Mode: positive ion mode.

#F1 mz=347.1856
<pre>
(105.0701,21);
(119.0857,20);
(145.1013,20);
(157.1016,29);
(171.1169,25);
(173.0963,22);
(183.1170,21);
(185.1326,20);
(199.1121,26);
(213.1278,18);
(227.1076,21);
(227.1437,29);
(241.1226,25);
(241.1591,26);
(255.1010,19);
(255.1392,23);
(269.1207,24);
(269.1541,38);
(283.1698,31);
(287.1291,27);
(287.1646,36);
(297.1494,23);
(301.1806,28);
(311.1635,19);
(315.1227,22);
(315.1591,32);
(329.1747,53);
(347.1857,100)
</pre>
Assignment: The ion is C20H27O5+. Retention 9.0 min.
Annotated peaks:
347.1857 = C20H27O5+ (precursor)
329.1747 = C20H25O4+ (H2O lost)
315.1591 = C19H23O4+ (CH4O lost)
311.1635 = C20H23O3+ (2 H2O lost)
301.1806 = C19H25O3+ (CH2O2 lost)
297.1494 = C19H21O3+ (CH6O2 lost)
287.1646 = C18H23O3+ (C2H4O2 lost)
287.1291 = C17H19O4+ (C3H8O lost)
283.1698 = C19H23O2+ (CH2O2 + H2O lost)
269.1541 = C18H21O2+ (C2H6O3 lost)
255.1392 = C17H19O2+ (C3H8O3 lost)
241.1591 = C17H21O+ (C3H6O4 lost)
241.1226 = C16H17O2+ (C4H10O3 lost)
227.1437 = C16H19O+ (C4H8O4 lost)
227.1076 = C15H15O2+ (C5H12O3 lost)
213.1278 = C15H17O+ (C5H10O4 lost)
199.1121 = C14H15O+ (C6H12O4 lost)
185.1326 = C14H17+ (C6H10O5 lost)
183.1170 = C14H15+ (C6H12O5 lost)
173.0963 = C12H13O+ (C8H14O4 lost)
171.1169 = C13H15+ (C7H12O5 lost)
157.1016 = C12H13+ (C8H14O5 lost)
145.1013 = C11H13+
119.0857 = C9H11+
105.0701 = C8H9+

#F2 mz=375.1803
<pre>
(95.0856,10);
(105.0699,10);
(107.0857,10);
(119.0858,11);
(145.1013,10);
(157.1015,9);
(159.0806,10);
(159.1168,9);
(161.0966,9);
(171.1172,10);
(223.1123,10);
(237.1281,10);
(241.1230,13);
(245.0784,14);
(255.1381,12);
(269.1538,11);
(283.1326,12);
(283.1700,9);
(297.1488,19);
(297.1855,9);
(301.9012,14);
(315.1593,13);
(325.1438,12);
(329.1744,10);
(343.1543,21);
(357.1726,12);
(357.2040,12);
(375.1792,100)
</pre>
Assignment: The ion is C21H27O6+. Retention 9.0 min.
Annotated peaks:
375.1792 = C21H27O6+ (precursor)
343.1543 = C20H23O5+ (CH4O lost)
329.1744 = C20H25O4+ (CH2O2 lost)
325.1438 = C20H21O4+ (CH6O2 lost)
315.1593 = C19H23O4+ (C2H4O2 lost)
297.1855 = C20H25O2+ (CH2O4 lost)
297.1488 = C19H21O3+ (C2H6O3 lost)
283.1700 = C19H23O2+ (C2H4O4 lost)
283.1326 = C18H19O3+ (C3H8O3 lost)
269.1538 = C18H21O2+ (C3H6O4 lost)
255.1381 = C17H19O2+ (C4H8O4 lost)
241.1230 = C16H17O2+ (C5H10O4 lost)
237.1281 = C17H17O+ (C4H10O5 lost)
223.1123 = C16H15O+ (C5H12O5 lost)
171.1172 = C13H15+
161.0966 = C11H13O+
159.1168 = C12H15+
159.0806 = C11H11O+
157.1015 = C12H13+
145.1013 = C11H13+
119.0858 = C9H11+
107.0857 = C8H11+
105.0699 = C8H9+
95.0856 = C7H11+

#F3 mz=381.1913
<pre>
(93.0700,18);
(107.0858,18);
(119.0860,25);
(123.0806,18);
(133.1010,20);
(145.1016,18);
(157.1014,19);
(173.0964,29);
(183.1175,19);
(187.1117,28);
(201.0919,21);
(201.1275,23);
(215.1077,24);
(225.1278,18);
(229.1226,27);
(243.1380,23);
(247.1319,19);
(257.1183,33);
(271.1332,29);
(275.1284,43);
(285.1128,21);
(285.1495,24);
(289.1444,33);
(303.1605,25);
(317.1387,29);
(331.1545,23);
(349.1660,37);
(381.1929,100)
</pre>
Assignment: Ion C20H29O7+, likely [M+H]+ of C20H28O7; structure open. Retention 9.0 min.
Annotated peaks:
381.1929 = C20H29O7+ (precursor)
349.1660 = C19H25O6+ (CH4O lost)
331.1545 = C19H23O5+ (CH6O2 lost)
317.1387 = C18H21O5+ (C2H8O2 lost)
303.1605 = C18H23O4+ (C2H6O3 lost)
289.1444 = C17H21O4+ (C3H8O3 lost)
285.1495 = C18H21O3+ (C2H8O4 lost)
285.1128 = C17H17O4+ (C3H12O3 lost)
275.1284 = C16H19O4+ (C4H10O3 lost)
271.1332 = C17H19O3+ (C3H10O4 lost)
243.1380 = C16H19O2+ (C4H10O5 lost)
229.1226 = C15H17O2+ (C5H12O5 lost)
215.1077 = C14H15O2+ (C6H14O5 lost)
201.1275 = C14H17O+ (C6H12O6 lost)
201.0919 = C13H13O2+ (C7H16O5 lost)
187.1117 = C13H15O+ (C7H14O6 lost)
183.1175 = C14H15+ (C6H14O7 lost)
173.0964 = C12H13O+
157.1014 = C12H13+
145.1016 = C11H13+
133.1010 = C10H13+
123.0806 = C8H11O+
119.0860 = C9H11+
107.0858 = C8H11+
93.0700 = C7H9+

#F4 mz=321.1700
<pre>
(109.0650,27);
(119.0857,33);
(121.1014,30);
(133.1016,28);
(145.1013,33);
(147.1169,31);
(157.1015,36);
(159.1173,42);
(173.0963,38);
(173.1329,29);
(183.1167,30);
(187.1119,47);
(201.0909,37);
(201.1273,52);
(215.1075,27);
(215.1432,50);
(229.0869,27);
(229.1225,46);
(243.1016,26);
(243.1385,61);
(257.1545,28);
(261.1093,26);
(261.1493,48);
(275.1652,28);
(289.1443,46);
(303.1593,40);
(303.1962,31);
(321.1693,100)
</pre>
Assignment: The ion is C18H25O5+. Retention 9.0 min.
Annotated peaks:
321.1693 = C18H25O5+ (precursor)
303.1593 = C18H23O4+ (H2O lost)
289.1443 = C17H21O4+ (CH4O lost)
275.1652 = C17H23O3+ (CH2O2 lost)
261.1493 = C16H21O3+ (C2H4O2 lost)
257.1545 = C17H21O2+ (CH2O2 + H2O lost)
243.1385 = C16H19O2+ (C2H6O3 lost)
243.1016 = C15H15O3+ (C3H10O2 lost)
229.1225 = C15H17O2+ (C3H8O3 lost)
215.1432 = C15H19O+ (C3H6O4 lost)
215.1075 = C14H15O2+ (C4H10O3 lost)
201.1273 = C14H17O+ (C4H8O4 lost)
201.0909 = C13H13O2+ (C5H12O3 lost)
187.1119 = C13H15O+ (C5H10O4 lost)
183.1167 = C14H15+ (C4H10O5 lost)
173.1329 = C13H17+ (C5H8O5 lost)
173.0963 = C12H13O+ (C6H12O4 lost)
159.1173 = C12H15+ (C6H10O5 lost)
157.1015 = C12H13+ (C6H12O5 lost)
147.1169 = C11H15+ (C7H10O5 lost)
145.1013 = C11H13+ (C7H12O5 lost)
133.1016 = C10H13+ (C8H12O5 lost)
121.1014 = C9H13+
119.0857 = C9H11+
109.0650 = C7H9O+

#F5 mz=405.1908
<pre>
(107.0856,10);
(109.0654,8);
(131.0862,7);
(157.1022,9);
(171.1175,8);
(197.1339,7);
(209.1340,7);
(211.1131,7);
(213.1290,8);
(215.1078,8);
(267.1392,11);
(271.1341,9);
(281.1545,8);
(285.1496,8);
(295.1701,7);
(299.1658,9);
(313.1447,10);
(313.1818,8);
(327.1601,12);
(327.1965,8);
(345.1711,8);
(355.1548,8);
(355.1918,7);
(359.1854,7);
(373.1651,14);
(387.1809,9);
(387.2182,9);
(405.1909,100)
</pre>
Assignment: The ion is C22H29O7+. Retention 9.0 min.
Annotated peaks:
405.1909 = C22H29O7+ (precursor)
387.1809 = C22H27O6+ (H2O lost)
373.1651 = C21H25O6+ (CH4O lost)
359.1854 = C21H27O5+ (CH2O2 lost)
355.1548 = C21H23O5+ (CH6O2 lost)
345.1711 = C20H25O5+ (C2H4O2 lost)
327.1965 = C21H27O3+ (CH2O4 lost)
327.1601 = C20H23O4+ (C2H6O3 lost)
313.1447 = C19H21O4+ (C3H8O3 lost)
299.1658 = C19H23O3+ (C3H6O4 lost)
295.1701 = C20H23O2+ (C2H6O5 lost)
285.1496 = C18H21O3+ (C4H8O4 lost)
281.1545 = C19H21O2+ (C3H8O5 lost)
271.1341 = C17H19O3+ (C5H10O4 lost)
267.1392 = C18H19O2+ (C4H10O5 lost)
215.1078 = C14H15O2+ (C8H14O5 lost)
211.1131 = C15H15O+ (C7H14O6 lost)
171.1175 = C13H15+
157.1022 = C12H13+
131.0862 = C10H11+
109.0654 = C7H9O+
107.0856 = C8H11+

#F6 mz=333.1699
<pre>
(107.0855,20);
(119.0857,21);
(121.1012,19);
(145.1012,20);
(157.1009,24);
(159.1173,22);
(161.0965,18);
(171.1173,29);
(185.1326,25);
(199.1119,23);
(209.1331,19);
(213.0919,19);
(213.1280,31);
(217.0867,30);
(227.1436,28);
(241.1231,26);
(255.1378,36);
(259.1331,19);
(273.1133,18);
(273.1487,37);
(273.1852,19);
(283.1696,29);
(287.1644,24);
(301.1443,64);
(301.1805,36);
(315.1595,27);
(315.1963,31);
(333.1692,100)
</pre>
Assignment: The ion is C19H25O5+. Retention 9.0 min.
Annotated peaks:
333.1692 = C19H25O5+ (precursor)
315.1595 = C19H23O4+ (H2O lost)
301.1443 = C18H21O4+ (CH4O lost)
287.1644 = C18H23O3+ (CH2O2 lost)
273.1487 = C17H21O3+ (C2H4O2 lost)
273.1133 = C16H17O4+ (C3H8O lost)
259.1331 = C16H19O3+ (C3H6O2 lost)
255.1378 = C17H19O2+ (C2H6O3 lost)
241.1231 = C16H17O2+ (C3H8O3 lost)
227.1436 = C16H19O+ (C3H6O4 lost)
217.0867 = C13H13O3+ (C6H12O2 lost)
213.1280 = C15H17O+ (C4H8O4 lost)
213.0919 = C14H13O2+ (C5H12O3 lost)
209.1331 = C16H17+ (C3H8O5 lost)
199.1119 = C14H15O+ (C5H10O4 lost)
185.1326 = C14H17+ (C5H8O5 lost)
171.1173 = C13H15+ (C6H10O5 lost)
161.0965 = C11H13O+ (C8H12O4 lost)
159.1173 = C12H15+ (C7H10O5 lost)
157.1009 = C12H13+ (C7H12O5 lost)
145.1012 = C11H13+ (C8H12O5 lost)
121.1012 = C9H13+
119.0857 = C9H11+
107.0855 = C8H11+

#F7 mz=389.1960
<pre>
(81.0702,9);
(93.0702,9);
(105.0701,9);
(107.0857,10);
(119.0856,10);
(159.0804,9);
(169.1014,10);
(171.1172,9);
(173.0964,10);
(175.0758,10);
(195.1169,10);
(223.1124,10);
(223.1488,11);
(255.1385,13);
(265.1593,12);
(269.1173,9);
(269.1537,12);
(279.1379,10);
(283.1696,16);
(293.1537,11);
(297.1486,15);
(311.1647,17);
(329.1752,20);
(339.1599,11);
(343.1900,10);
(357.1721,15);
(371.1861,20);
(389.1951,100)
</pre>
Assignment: The ion is C22H29O6+. Retention 9.0 min.
Annotated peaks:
389.1951 = C22H29O6+ (precursor)
371.1861 = C22H27O5+ (H2O lost)
343.1900 = C21H27O4+ (CH2O2 lost)
339.1599 = C21H23O4+ (CH6O2 lost)
329.1752 = C20H25O4+ (C2H4O2 lost)
311.1647 = C20H23O3+ (C2H6O3 lost)
297.1486 = C19H21O3+ (C3H8O3 lost)
293.1537 = C20H21O2+ (C2H8O4 lost)
283.1696 = C19H23O2+ (C3H6O4 lost)
279.1379 = C19H19O2+ (C3H10O4 lost)
269.1537 = C18H21O2+ (C4H8O4 lost)
269.1173 = C17H17O3+ (C5H12O3 lost)
265.1593 = C19H21O+ (C3H8O5 lost)
255.1385 = C17H19O2+ (C5H10O4 lost)
223.1488 = C17H19+ (C5H10O6 lost)
223.1124 = C16H15O+ (C6H14O5 lost)
195.1169 = C15H15+ (C7H14O6 lost)
175.0758 = C11H11O2+
173.0964 = C12H13O+
171.1172 = C13H15+
169.1014 = C13H13+
159.0804 = C11H11O+
119.0856 = C9H11+
107.0857 = C8H11+
105.0701 = C8H9+
93.0702 = C7H9+
81.0702 = C6H9+

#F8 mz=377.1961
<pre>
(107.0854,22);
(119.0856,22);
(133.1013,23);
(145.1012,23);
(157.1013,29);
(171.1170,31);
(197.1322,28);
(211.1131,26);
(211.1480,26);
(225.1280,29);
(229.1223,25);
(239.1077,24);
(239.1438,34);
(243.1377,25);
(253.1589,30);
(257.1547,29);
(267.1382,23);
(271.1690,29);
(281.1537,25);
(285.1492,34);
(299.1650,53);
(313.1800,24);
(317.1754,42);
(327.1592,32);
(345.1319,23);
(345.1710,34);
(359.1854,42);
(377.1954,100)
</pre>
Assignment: Ion C21H29O6+, likely [M+H]+ of C21H28O6; structure open. Retention 9.0 min.
Annotated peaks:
377.1954 = C21H29O6+ (precursor)
359.1854 = C21H27O5+ (H2O lost)
345.1710 = C20H25O5+ (CH4O lost)
327.1592 = C20H23O4+ (CH6O2 lost)
317.1754 = C19H25O4+ (C2H4O2 lost)
313.1800 = C20H25O3+ (CH2O2 + H2O lost)
299.1650 = C19H23O3+ (C2H6O3 lost)
285.1492 = C18H21O3+ (C3H8O3 lost)
281.1537 = C19H21O2+ (C2H8O4 lost)
271.1690 = C18H23O2+ (C3H6O4 lost)
267.1382 = C18H19O2+ (C3H10O4 lost)
257.1547 = C17H21O2+ (C4H8O4 lost)
253.1589 = C18H21O+ (C3H8O5 lost)
243.1377 = C16H19O2+ (C5H10O4 lost)
239.1438 = C17H19O+ (C4H10O5 lost)
229.1223 = C15H17O2+ (C6H12O4 lost)
225.1280 = C16H17O+ (C5H12O5 lost)
211.1480 = C16H19+ (C5H10O6 lost)
211.1131 = C15H15O+ (C6H14O5 lost)
197.1322 = C15H17+ (C6H12O6 lost)
171.1170 = C13H15+
157.1013 = C12H13+
145.1012 = C11H13+
133.1013 = C10H13+
119.0856 = C9H11+
107.0854 = C8H11+

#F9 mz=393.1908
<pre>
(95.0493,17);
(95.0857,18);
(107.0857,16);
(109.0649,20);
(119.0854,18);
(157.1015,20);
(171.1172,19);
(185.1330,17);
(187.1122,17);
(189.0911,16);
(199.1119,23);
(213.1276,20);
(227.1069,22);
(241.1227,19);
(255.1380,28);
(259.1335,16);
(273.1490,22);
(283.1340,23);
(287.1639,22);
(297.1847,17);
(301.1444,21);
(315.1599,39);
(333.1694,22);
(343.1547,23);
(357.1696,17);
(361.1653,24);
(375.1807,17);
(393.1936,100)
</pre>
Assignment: Ion C21H29O7+, likely [M+H]+ of C21H28O7; structure open. Retention 9.0 min.
Annotated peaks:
393.1936 = C21H29O7+ (precursor)
375.1807 = C21H27O6+ (H2O lost)
361.1653 = C20H25O6+ (CH4O lost)
357.1696 = C21H25O5+ (2 H2O lost)
343.1547 = C20H23O5+ (CH6O2 lost)
333.1694 = C19H25O5+ (C2H4O2 lost)
315.1599 = C19H23O4+ (C2H6O3 lost)
301.1444 = C18H21O4+ (C3H8O3 lost)
297.1847 = C20H25O2+ (CH4O5 lost)
287.1639 = C18H23O3+ (C3H6O4 lost)
283.1340 = C18H19O3+ (C3H10O4 lost)
273.1490 = C17H21O3+ (C4H8O4 lost)
259.1335 = C16H19O3+ (C5H10O4 lost)
255.1380 = C17H19O2+ (C4H10O5 lost)
241.1227 = C16H17O2+ (C5H12O5 lost)
227.1069 = C15H15O2+ (C6H14O5 lost)
213.1276 = C15H17O+ (C6H12O6 lost)
199.1119 = C14H15O+ (C7H14O6 lost)
189.0911 = C12H13O2+
187.1122 = C13H15O+
185.1330 = C14H17+
171.1172 = C13H15+
157.1015 = C12H13+
119.0854 = C9H11+
109.0649 = C7H9O+
107.0857 = C8H11+
95.0857 = C7H11+
95.0493 = C6H7O+

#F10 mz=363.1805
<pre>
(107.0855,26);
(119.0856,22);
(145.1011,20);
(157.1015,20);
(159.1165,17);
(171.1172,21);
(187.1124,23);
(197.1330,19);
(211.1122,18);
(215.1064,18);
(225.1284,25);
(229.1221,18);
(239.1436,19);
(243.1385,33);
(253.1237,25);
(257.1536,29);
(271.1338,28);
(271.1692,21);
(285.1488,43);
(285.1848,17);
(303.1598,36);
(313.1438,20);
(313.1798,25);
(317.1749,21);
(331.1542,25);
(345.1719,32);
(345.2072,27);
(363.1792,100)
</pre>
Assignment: Ion C20H27O6+, likely [M+H]+ of C20H26O6; structure open. Retention 9.0 min.
Annotated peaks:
363.1792 = C20H27O6+ (precursor)
331.1542 = C19H23O5+ (CH4O lost)
317.1749 = C19H25O4+ (CH2O2 lost)
313.1438 = C19H21O4+ (CH6O2 lost)
303.1598 = C18H23O4+ (C2H4O2 lost)
285.1848 = C19H25O2+ (CH2O4 lost)
285.1488 = C18H21O3+ (C2H6O3 lost)
271.1692 = C18H23O2+ (C2H4O4 lost)
271.1338 = C17H19O3+ (C3H8O3 lost)
257.1536 = C17H21O2+ (C3H6O4 lost)
253.1237 = C17H17O2+ (C3H10O4 lost)
243.1385 = C16H19O2+ (C4H8O4 lost)
239.1436 = C17H19O+ (C3H8O5 lost)
229.1221 = C15H17O2+ (C5H10O4 lost)
225.1284 = C16H17O+ (C4H10O5 lost)
215.1064 = C14H15O2+ (C6H12O4 lost)
211.1122 = C15H15O+ (C5H12O5 lost)
197.1330 = C15H17+ (C5H10O6 lost)
187.1124 = C13H15O+ (C7H12O5 lost)
171.1172 = C13H15+ (C7H12O6 lost)
159.1165 = C12H15+
157.1015 = C12H13+
145.1011 = C11H13+
119.0856 = C9H11+
107.0855 = C8H11+

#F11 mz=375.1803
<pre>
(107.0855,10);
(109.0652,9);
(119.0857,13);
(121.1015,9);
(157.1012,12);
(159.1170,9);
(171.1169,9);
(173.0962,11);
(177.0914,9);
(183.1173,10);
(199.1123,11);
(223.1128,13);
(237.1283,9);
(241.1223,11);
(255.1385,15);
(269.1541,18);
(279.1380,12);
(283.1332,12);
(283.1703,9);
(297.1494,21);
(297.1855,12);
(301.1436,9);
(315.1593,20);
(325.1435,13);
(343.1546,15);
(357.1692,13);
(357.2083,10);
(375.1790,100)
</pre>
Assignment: The ion is C21H27O6+. Retention 9.1 min.
Annotated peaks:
375.1790 = C21H27O6+ (precursor)
357.1692 = C21H25O5+ (H2O lost)
343.1546 = C20H23O5+ (CH4O lost)
325.1435 = C20H21O4+ (CH6O2 lost)
315.1593 = C19H23O4+ (C2H4O2 lost)
301.1436 = C18H21O4+ (C3H6O2 lost)
297.1855 = C20H25O2+ (CH2O4 lost)
297.1494 = C19H21O3+ (C2H6O3 lost)
283.1703 = C19H23O2+ (C2H4O4 lost)
283.1332 = C18H19O3+ (C3H8O3 lost)
279.1380 = C19H19O2+ (C2H8O4 lost)
269.1541 = C18H21O2+ (C3H6O4 lost)
255.1385 = C17H19O2+ (C4H8O4 lost)
241.1223 = C16H17O2+ (C5H10O4 lost)
237.1283 = C17H17O+ (C4H10O5 lost)
223.1128 = C16H15O+ (C5H12O5 lost)
199.1123 = C14H15O+ (C7H12O5 lost)
183.1173 = C14H15+ (C7H12O6 lost)
177.0914 = C11H13O2+ (C10H14O4 lost)
173.0962 = C12H13O+
171.1169 = C13H15+
159.1170 = C12H15+
157.1012 = C12H13+
121.1015 = C9H13+
119.0857 = C9H11+
109.0652 = C7H9O+
107.0855 = C8H11+

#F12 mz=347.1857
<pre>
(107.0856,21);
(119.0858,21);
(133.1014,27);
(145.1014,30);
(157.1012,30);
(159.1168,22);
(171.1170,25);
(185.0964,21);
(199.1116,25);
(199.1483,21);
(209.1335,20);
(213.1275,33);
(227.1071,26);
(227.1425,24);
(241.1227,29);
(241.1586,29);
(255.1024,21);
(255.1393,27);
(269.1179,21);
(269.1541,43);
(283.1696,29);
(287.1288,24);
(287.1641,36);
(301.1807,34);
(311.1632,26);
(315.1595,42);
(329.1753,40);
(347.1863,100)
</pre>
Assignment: The ion is C20H27O5+. Retention 9.1 min.
Annotated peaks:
347.1863 = C20H27O5+ (precursor)
329.1753 = C20H25O4+ (H2O lost)
315.1595 = C19H23O4+ (CH4O lost)
301.1807 = C19H25O3+ (CH2O2 lost)
287.1641 = C18H23O3+ (C2H4O2 lost)
287.1288 = C17H19O4+ (C3H8O lost)
283.1696 = C19H23O2+ (CH2O2 + H2O lost)
269.1541 = C18H21O2+ (C2H6O3 lost)
269.1179 = C17H17O3+ (C3H10O2 lost)
255.1393 = C17H19O2+ (C3H8O3 lost)
241.1586 = C17H21O+ (C3H6O4 lost)
241.1227 = C16H17O2+ (C4H10O3 lost)
227.1425 = C16H19O+ (C4H8O4 lost)
227.1071 = C15H15O2+ (C5H12O3 lost)
213.1275 = C15H17O+ (C5H10O4 lost)
209.1335 = C16H17+ (C4H10O5 lost)
199.1483 = C15H19+ (C5H8O5 lost)
199.1116 = C14H15O+ (C6H12O4 lost)
185.0964 = C13H13O+ (C7H14O4 lost)
171.1170 = C13H15+ (C7H12O5 lost)
159.1168 = C12H15+ (C8H12O5 lost)
157.1012 = C12H13+ (C8H14O5 lost)
145.1014 = C11H13+
133.1014 = C10H13+
119.0858 = C9H11+
107.0856 = C8H11+

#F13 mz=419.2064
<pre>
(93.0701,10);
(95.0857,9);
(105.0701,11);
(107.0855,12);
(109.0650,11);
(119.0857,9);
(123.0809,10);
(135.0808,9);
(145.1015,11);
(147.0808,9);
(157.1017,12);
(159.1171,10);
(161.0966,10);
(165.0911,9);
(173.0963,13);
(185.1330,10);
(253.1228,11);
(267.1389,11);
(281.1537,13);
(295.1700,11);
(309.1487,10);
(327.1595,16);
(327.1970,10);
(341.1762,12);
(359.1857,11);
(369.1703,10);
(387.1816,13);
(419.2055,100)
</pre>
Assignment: The ion is C23H31O7+. Likely class: Prenol lipids. Retention 9.1 min.
Annotated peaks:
419.2055 = C23H31O7+ (precursor)
387.1816 = C22H27O6+ (CH4O lost)
369.1703 = C22H25O5+ (CH6O2 lost)
359.1857 = C21H27O5+ (C2H4O2 lost)
341.1762 = C21H25O4+ (C2H6O3 lost)
327.1970 = C21H27O3+ (C2H4O4 lost)
327.1595 = C20H23O4+ (C3H8O3 lost)
309.1487 = C20H21O3+ (C3H10O4 lost)
295.1700 = C20H23O2+ (C3H8O5 lost)
281.1537 = C19H21O2+ (C4H10O5 lost)
267.1389 = C18H19O2+ (C5H12O5 lost)
253.1228 = C17H17O2+ (C6H14O5 lost)
185.1330 = C14H17+
173.0963 = C12H13O+
165.0911 = C10H13O2+
161.0966 = C11H13O+
159.1171 = C12H15+
157.1017 = C12H13+
147.0808 = C10H11O+
145.1015 = C11H13+
135.0808 = C9H11O+
123.0809 = C8H11O+
119.0857 = C9H11+
109.0650 = C7H9O+
107.0855 = C8H11+
105.0701 = C8H9+
95.0857 = C7H11+
93.0701 = C7H9+

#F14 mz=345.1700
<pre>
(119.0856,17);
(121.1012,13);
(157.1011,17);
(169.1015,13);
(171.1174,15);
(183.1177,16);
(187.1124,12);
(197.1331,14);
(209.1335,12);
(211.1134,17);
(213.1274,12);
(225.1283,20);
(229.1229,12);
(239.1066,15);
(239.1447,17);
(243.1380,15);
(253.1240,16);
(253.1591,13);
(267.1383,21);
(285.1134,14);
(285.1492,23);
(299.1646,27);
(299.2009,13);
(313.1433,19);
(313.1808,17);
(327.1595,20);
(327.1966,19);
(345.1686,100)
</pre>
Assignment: The ion is C20H25O5+. Retention 9.1 min.
Annotated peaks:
345.1686 = C20H25O5+ (precursor)
327.1595 = C20H23O4+ (H2O lost)
313.1433 = C19H21O4+ (CH4O lost)
299.1646 = C19H23O3+ (CH2O2 lost)
285.1492 = C18H21O3+ (C2H4O2 lost)
285.1134 = C17H17O4+ (C3H8O lost)
267.1383 = C18H19O2+ (C2H6O3 lost)
253.1591 = C18H21O+ (C2H4O4 lost)
243.1380 = C16H19O2+ (C4H6O3 lost)
239.1066 = C16H15O2+ (C4H10O3 lost)
229.1229 = C15H17O2+ (C5H8O3 lost)
225.1283 = C16H17O+ (C4H8O4 lost)
213.1274 = C15H17O+ (C5H8O4 lost)
209.1335 = C16H17+ (C4H8O5 lost)
197.1331 = C15H17+ (C5H8O5 lost)
187.1124 = C13H15O+ (C7H10O4 lost)
183.1177 = C14H15+ (C6H10O5 lost)
171.1174 = C13H15+ (C7H10O5 lost)
169.1015 = C13H13+ (C7H12O5 lost)
157.1011 = C12H13+ (C8H12O5 lost)
121.1012 = C9H13+
119.0856 = C9H11+

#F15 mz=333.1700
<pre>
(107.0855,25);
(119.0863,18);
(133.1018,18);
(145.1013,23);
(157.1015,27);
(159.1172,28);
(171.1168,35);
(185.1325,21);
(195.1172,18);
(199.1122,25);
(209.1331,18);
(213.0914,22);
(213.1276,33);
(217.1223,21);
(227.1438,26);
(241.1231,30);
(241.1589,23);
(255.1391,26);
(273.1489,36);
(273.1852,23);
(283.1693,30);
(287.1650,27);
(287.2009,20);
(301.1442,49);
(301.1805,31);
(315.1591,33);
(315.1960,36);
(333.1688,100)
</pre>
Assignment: The ion is C19H25O5+. Retention 9.1 min.
Annotated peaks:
333.1688 = C19H25O5+ (precursor)
315.1591 = C19H23O4+ (H2O lost)
301.1442 = C18H21O4+ (CH4O lost)
287.1650 = C18H23O3+ (CH2O2 lost)
273.1489 = C17H21O3+ (C2H4O2 lost)
255.1391 = C17H19O2+ (C2H6O3 lost)
241.1589 = C17H21O+ (C2H4O4 lost)
241.1231 = C16H17O2+ (C3H8O3 lost)
227.1438 = C16H19O+ (C3H6O4 lost)
217.1223 = C14H17O2+ (C5H8O3 lost)
213.1276 = C15H17O+ (C4H8O4 lost)
213.0914 = C14H13O2+ (C5H12O3 lost)
209.1331 = C16H17+ (C3H8O5 lost)
199.1122 = C14H15O+ (C5H10O4 lost)
195.1172 = C15H15+ (C4H10O5 lost)
185.1325 = C14H17+ (C5H8O5 lost)
171.1168 = C13H15+ (C6H10O5 lost)
159.1172 = C12H15+ (C7H10O5 lost)
157.1015 = C12H13+ (C7H12O5 lost)
145.1013 = C11H13+ (C8H12O5 lost)
133.1018 = C10H13+
119.0863 = C9H11+
107.0855 = C8H11+

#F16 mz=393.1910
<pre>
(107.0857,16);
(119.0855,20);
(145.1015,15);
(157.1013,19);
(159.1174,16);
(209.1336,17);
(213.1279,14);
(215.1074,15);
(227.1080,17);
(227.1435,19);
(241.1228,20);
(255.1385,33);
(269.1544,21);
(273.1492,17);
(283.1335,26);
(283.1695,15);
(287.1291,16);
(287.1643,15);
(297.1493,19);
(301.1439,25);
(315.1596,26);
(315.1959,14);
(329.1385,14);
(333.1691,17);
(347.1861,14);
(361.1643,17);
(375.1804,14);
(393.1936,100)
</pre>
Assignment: Ion C21H29O7+, likely [M+H]+ of C21H28O7; structure open. Retention 9.1 min.
Annotated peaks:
393.1936 = C21H29O7+ (precursor)
375.1804 = C21H27O6+ (H2O lost)
361.1643 = C20H25O6+ (CH4O lost)
347.1861 = C20H27O5+ (CH2O2 lost)
333.1691 = C19H25O5+ (C2H4O2 lost)
329.1385 = C19H21O5+ (C2H8O2 lost)
315.1959 = C20H27O3+ (CH2O4 lost)
315.1596 = C19H23O4+ (C2H6O3 lost)
301.1439 = C18H21O4+ (C3H8O3 lost)
297.1493 = C19H21O3+ (C2H8O4 lost)
287.1643 = C18H23O3+ (C3H6O4 lost)
287.1291 = C17H19O4+ (C4H10O3 lost)
283.1695 = C19H23O2+ (C2H6O5 lost)
283.1335 = C18H19O3+ (C3H10O4 lost)
273.1492 = C17H21O3+ (C4H8O4 lost)
269.1544 = C18H21O2+ (C3H8O5 lost)
255.1385 = C17H19O2+ (C4H10O5 lost)
241.1228 = C16H17O2+ (C5H12O5 lost)
227.1435 = C16H19O+ (C5H10O6 lost)
227.1080 = C15H15O2+ (C6H14O5 lost)
215.1074 = C14H15O2+ (C7H14O5 lost)
213.1279 = C15H17O+ (C6H12O6 lost)
209.1336 = C16H17+ (C5H12O7 lost)
159.1174 = C12H15+
157.1013 = C12H13+
145.1015 = C11H13+
119.0855 = C9H11+
107.0857 = C8H11+

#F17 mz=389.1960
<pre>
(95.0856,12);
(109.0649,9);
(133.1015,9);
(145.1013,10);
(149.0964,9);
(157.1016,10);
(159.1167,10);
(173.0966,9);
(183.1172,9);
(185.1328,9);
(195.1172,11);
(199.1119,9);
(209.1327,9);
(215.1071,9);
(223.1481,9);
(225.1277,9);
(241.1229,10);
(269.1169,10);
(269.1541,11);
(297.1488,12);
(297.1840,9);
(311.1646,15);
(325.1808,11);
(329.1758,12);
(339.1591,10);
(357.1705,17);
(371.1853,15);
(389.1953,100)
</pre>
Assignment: The ion is C22H29O6+. Retention 9.1 min.
Annotated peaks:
389.1953 = C22H29O6+ (precursor)
371.1853 = C22H27O5+ (H2O lost)
357.1705 = C21H25O5+ (CH4O lost)
339.1591 = C21H23O4+ (CH6O2 lost)
329.1758 = C20H25O4+ (C2H4O2 lost)
325.1808 = C21H25O3+ (CH2O2 + H2O lost)
311.1646 = C20H23O3+ (C2H6O3 lost)
297.1488 = C19H21O3+ (C3H8O3 lost)
269.1541 = C18H21O2+ (C4H8O4 lost)
269.1169 = C17H17O3+ (C5H12O3 lost)
241.1229 = C16H17O2+ (C6H12O4 lost)
225.1277 = C16H17O+ (C6H12O5 lost)
223.1481 = C17H19+ (C5H10O6 lost)
215.1071 = C14H15O2+ (C8H14O4 lost)
209.1327 = C16H17+ (C6H12O6 lost)
199.1119 = C14H15O+ (C8H14O5 lost)
195.1172 = C15H15+ (C7H14O6 lost)
185.1328 = C14H17+
183.1172 = C14H15+
173.0966 = C12H13O+
159.1167 = C12H15+
157.1016 = C12H13+
149.0964 = C10H13O+
145.1013 = C11H13+
133.1015 = C10H13+
109.0649 = C7H9O+
95.0856 = C7H11+

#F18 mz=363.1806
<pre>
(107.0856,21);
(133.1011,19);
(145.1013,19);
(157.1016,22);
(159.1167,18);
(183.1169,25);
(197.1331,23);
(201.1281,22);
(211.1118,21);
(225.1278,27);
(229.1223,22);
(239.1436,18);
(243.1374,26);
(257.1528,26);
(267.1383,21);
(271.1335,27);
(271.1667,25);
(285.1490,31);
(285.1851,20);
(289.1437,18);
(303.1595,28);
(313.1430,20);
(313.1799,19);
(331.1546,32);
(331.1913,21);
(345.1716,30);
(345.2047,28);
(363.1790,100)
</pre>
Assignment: Ion C20H27O6+, likely [M+H]+ of C20H26O6; structure open. Retention 9.1 min.
Annotated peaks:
363.1790 = C20H27O6+ (precursor)
345.1716 = C20H25O5+ (H2O lost)
331.1546 = C19H23O5+ (CH4O lost)
313.1430 = C19H21O4+ (CH6O2 lost)
303.1595 = C18H23O4+ (C2H4O2 lost)
289.1437 = C17H21O4+ (C3H6O2 lost)
285.1851 = C19H25O2+ (CH2O4 lost)
285.1490 = C18H21O3+ (C2H6O3 lost)
271.1335 = C17H19O3+ (C3H8O3 lost)
267.1383 = C18H19O2+ (C2H8O4 lost)
243.1374 = C16H19O2+ (C4H8O4 lost)
239.1436 = C17H19O+ (C3H8O5 lost)
229.1223 = C15H17O2+ (C5H10O4 lost)
225.1278 = C16H17O+ (C4H10O5 lost)
211.1118 = C15H15O+ (C5H12O5 lost)
201.1281 = C14H17O+ (C6H10O5 lost)
197.1331 = C15H17+ (C5H10O6 lost)
183.1169 = C14H15+ (C6H12O6 lost)
159.1167 = C12H15+
157.1016 = C12H13+
145.1013 = C11H13+
133.1011 = C10H13+
107.0856 = C8H11+

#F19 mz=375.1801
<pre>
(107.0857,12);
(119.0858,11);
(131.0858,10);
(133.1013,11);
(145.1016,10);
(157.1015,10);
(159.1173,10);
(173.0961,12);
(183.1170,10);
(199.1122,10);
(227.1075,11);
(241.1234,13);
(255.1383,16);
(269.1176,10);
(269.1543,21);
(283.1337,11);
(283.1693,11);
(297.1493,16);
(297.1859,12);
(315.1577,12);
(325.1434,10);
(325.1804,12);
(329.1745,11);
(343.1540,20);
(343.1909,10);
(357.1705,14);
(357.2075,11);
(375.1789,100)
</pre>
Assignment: The ion is C21H27O6+. Retention 9.2 min.
Annotated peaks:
375.1789 = C21H27O6+ (precursor)
357.1705 = C21H25O5+ (H2O lost)
343.1540 = C20H23O5+ (CH4O lost)
329.1745 = C20H25O4+ (CH2O2 lost)
325.1434 = C20H21O4+ (CH6O2 lost)
297.1859 = C20H25O2+ (CH2O4 lost)
297.1493 = C19H21O3+ (C2H6O3 lost)
283.1693 = C19H23O2+ (C2H4O4 lost)
283.1337 = C18H19O3+ (C3H8O3 lost)
269.1543 = C18H21O2+ (C3H6O4 lost)
269.1176 = C17H17O3+ (C4H10O3 lost)
255.1383 = C17H19O2+ (C4H8O4 lost)
241.1234 = C16H17O2+ (C5H10O4 lost)
227.1075 = C15H15O2+ (C6H12O4 lost)
199.1122 = C14H15O+ (C7H12O5 lost)
183.1170 = C14H15+ (C7H12O6 lost)
173.0961 = C12H13O+
159.1173 = C12H15+
157.1015 = C12H13+
145.1016 = C11H13+
133.1013 = C10H13+
131.0858 = C10H11+
119.0858 = C9H11+
107.0857 = C8H11+

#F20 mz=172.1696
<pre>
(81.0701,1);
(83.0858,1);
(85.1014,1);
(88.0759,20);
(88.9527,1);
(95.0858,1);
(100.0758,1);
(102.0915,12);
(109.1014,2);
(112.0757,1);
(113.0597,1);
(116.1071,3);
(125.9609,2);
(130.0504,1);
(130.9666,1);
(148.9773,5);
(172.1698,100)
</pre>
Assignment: Ion C10H22NO+, likely [M+H]+ of C10H21NO; structure open. Retention 9.2 min.
Annotated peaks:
172.1698 = C10H22NO+ (precursor)
116.1071 = C6H14NO+ (C4H8 lost)
109.1014 = C8H13+ (C2H9NO lost)
102.0915 = C5H12NO+ (C5H10 lost)
100.0758 = C5H10NO+ (C5H12 lost)
95.0858 = C7H11+ (C3H11NO lost)
88.0759 = C4H10NO+ (C6H12 lost)
85.1014 = C6H13+ (C4H9NO lost)
Structure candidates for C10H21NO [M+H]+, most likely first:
Decanamide, CCCCCCCCCC(N)=O: 12%
N,N-Dimethyloctanamide, CCCCCCCC(=O)N(C)C: 7%
something else: 81%

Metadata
Source given for the study: environmental samples
Acquired on: Q Exactive
Study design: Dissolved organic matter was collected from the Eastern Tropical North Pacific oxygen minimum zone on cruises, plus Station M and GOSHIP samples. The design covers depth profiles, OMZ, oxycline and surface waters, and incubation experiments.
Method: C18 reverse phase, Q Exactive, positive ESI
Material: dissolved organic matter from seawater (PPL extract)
Extract: solid phase extraction (PPL), methanol
Title: Lab ETNP 2017 and 2018
Tags: DOM, marine metabolomes
